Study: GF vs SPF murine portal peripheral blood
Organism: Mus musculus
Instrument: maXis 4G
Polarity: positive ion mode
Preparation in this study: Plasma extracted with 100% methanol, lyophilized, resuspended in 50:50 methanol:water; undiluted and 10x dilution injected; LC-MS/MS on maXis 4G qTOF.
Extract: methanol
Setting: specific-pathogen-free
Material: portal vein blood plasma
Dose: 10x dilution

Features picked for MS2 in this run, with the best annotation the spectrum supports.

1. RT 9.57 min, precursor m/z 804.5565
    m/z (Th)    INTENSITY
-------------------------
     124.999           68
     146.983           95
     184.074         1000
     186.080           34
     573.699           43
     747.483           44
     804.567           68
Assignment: C46H79NO8P+; most likely C46H78NO8P as [M+H]+. No structure assigned. Likely class: Glycerophospholipids. Estimated probability 0.94.

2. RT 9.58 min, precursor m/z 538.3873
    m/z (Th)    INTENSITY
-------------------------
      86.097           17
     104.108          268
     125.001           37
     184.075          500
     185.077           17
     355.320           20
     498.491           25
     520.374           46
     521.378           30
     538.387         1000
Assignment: LPC 19:0, C27H56NO7P, [M+H]+; lysophosphatidylcholine by its class-specific fragments.

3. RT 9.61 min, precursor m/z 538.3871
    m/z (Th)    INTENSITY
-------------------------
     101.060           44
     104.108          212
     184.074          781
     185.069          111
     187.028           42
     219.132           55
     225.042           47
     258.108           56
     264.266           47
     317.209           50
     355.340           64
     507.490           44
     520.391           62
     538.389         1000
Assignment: LPC 19:0, C27H56NO7P, [M+H]+; lysophosphatidylcholine by its class-specific fragments.

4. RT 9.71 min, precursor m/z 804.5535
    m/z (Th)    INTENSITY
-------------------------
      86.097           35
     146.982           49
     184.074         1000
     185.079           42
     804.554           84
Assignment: [M+H]+ of PC 38:7, C46H78NO8P. Estimated probability 0.95.

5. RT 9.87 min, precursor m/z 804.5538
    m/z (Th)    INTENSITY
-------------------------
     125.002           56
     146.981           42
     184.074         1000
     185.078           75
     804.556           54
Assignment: [M+H]+ of PC 38:7, C46H78NO8P. Estimated probability 0.96.

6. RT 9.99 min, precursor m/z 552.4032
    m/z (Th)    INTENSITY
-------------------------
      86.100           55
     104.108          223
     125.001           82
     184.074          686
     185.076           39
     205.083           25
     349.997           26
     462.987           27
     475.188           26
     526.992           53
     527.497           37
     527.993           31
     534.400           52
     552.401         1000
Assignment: LPC 20:0, C28H58NO7P, [M+H]+; lysophosphatidylcholine by its class-specific fragments.

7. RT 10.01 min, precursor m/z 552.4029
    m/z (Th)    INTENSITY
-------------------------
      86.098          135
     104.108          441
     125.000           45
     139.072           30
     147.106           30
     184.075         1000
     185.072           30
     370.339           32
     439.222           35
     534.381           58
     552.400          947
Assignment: lysophosphatidylcholine; LPC 20:0; C28H58NO7P; [M+H]+.

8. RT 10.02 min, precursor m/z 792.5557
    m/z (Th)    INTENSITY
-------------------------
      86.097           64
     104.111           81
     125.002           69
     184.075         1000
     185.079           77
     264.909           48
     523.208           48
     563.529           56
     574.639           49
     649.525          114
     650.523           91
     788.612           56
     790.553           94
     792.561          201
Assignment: The ion is C45H79NO8P+. Likely class: Glycerophospholipids. Estimated probability 0.99.

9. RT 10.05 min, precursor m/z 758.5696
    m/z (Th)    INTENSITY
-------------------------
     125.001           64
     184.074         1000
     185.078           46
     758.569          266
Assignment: phosphatidylcholine; PC 34:2; C42H80NO8P; [M+H]+.

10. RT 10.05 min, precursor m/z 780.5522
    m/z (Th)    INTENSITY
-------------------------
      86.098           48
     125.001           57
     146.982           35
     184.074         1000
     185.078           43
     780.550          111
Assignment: The ion is C42H80NNaO8P+. Likely class: Glycerophospholipids. This ion alone may not settle the call. Estimated probability 0.98.

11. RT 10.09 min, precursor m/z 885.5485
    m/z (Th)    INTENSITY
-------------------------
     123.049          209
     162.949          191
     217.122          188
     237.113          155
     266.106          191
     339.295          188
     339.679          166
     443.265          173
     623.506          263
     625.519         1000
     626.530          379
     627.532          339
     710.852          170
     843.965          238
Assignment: Unknown.

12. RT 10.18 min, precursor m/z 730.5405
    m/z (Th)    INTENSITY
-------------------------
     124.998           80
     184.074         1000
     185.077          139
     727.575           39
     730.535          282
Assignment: Lipid: PC 32:2 (C40H76NO8P, [M+H]+).

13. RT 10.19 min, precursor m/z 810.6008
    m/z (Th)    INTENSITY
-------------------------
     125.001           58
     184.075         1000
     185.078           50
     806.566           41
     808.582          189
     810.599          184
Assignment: phosphatidylcholine; PC 38:4; C46H84NO8P; [M+H]+.

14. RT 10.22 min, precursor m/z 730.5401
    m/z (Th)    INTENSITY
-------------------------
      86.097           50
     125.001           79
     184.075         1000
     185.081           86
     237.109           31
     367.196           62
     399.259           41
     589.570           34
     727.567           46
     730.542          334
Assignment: Level 3: PC 32:2 | C40H76NO8P | [M+H]+.

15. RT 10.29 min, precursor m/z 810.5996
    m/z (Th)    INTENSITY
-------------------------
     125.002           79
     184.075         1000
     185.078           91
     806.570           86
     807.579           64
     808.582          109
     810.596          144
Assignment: phosphatidylcholine; PC 38:4; C46H84NO8P; [M+H]+. Sum composition; the individual chains are not resolved.

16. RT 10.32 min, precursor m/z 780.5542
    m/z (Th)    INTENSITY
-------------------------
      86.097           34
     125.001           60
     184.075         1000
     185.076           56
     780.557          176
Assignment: PC 36:5, C44H78NO8P, [M+H]+; phosphatidylcholine by its class-specific fragments.

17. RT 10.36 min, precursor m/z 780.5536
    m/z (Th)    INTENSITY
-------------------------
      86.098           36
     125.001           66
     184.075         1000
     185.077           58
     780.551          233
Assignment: [M+H]+ of PC 36:5, C44H78NO8P (rule-based lipid annotation). Sum composition; the individual chains are not resolved.

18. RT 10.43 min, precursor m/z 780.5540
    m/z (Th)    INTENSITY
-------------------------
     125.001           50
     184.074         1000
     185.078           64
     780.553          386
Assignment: The ion is C42H80NNaO8P+. Likely class: Glycerophospholipids. This ion alone may not settle the call. Estimated probability 0.93.

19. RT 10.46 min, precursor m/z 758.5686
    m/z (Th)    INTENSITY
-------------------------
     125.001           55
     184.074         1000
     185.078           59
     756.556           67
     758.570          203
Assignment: phosphatidylcholine; PC 34:2; C42H80NO8P; [M+H]+.

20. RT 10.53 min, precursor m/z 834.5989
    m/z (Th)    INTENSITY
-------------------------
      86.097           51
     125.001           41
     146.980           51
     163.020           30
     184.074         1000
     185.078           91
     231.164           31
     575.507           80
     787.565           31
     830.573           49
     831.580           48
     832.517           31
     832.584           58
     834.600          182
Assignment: The ion is C48H85NO8P+. Likely class: Glycerophospholipids. Estimated probability 1.00.

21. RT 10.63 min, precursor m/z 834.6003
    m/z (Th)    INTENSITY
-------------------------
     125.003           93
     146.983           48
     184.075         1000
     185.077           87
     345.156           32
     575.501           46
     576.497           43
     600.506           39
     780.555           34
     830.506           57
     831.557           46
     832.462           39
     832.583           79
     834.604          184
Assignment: [M+H]+ of PC 40:6, C48H84NO8P. Estimated probability 0.91.

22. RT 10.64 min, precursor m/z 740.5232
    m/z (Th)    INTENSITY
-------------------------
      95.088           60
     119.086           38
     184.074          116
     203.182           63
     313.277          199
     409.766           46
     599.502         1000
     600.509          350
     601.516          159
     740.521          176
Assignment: The ion is C41H75NO8P+. Likely class: Glycerophospholipids. Estimated probability 1.00.

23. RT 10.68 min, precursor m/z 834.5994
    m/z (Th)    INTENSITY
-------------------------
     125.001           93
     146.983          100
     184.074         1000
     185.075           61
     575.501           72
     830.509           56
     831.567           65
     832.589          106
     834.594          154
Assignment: [M+H]+ of PC 40:6, C48H84NO8P. Estimated probability 0.92.

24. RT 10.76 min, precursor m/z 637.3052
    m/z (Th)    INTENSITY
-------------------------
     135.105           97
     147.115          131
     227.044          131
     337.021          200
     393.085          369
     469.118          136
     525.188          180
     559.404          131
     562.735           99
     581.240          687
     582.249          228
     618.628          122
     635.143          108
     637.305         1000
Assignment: No annotation.

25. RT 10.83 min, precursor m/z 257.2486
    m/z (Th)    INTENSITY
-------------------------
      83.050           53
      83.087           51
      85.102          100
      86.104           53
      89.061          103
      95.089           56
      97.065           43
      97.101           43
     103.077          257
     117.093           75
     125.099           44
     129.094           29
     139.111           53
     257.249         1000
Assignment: The ion is C16H33O2+. Likely class: Fatty Acyls. Estimated probability 0.97.
Candidates for C16H32O2 [M+H]+, with the chance of each: 0.30 Methyl pentadecanoate, CCCCCCCCCCCCCCC(=O)OC; 0.06 Ethyl myristate, CCCCCCCCCCCCCC(=O)OCC; 0.64 something else

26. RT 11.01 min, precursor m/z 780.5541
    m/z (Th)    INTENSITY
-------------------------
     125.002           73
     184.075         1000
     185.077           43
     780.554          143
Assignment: phosphatidylcholine; PC 36:5; C44H78NO8P; [M+H]+. Only the total of carbons and double bonds is known.

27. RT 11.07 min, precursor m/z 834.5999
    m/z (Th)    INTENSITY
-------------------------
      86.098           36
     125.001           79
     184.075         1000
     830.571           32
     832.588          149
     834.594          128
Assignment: PC 40:6, C48H84NO8P, [M+H]+; phosphatidylcholine by its class-specific fragments.

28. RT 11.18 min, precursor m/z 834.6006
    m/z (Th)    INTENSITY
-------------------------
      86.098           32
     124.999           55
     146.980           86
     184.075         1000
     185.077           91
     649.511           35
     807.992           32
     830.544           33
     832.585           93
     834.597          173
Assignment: [M+H]+ of PC 40:6, C48H84NO8P. Estimated probability 0.92.

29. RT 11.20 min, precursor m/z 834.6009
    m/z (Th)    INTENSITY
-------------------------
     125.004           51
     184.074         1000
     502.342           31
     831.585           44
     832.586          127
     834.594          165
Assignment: [M+H]+ of PC 40:6, C48H84NO8P. Estimated probability 0.93.

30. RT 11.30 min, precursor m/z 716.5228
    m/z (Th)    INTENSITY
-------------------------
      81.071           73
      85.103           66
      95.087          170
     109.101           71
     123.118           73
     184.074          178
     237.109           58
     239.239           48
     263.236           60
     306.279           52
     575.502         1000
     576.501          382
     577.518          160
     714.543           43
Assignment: The ion is C39H75NO8P+. Likely class: Glycerophospholipids. Estimated probability 1.00.

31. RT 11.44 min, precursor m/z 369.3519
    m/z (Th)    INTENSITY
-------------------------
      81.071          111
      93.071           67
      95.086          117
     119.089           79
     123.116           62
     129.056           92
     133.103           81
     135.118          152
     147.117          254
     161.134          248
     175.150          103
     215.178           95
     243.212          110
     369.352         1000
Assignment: The ion is C27H45+. Likely class: Steroids and steroid derivatives. Estimated probability 1.00.

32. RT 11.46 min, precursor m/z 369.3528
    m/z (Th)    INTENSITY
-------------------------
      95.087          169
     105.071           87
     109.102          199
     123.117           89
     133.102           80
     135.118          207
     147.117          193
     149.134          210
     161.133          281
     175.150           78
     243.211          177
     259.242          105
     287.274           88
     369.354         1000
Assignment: The ion is C27H45+. Estimated probability 1.00.

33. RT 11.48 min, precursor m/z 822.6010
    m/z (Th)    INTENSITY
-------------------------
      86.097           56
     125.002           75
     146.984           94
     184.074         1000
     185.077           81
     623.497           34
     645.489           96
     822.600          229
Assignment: Best ion formula, uncertain: C47H85NO8P+.
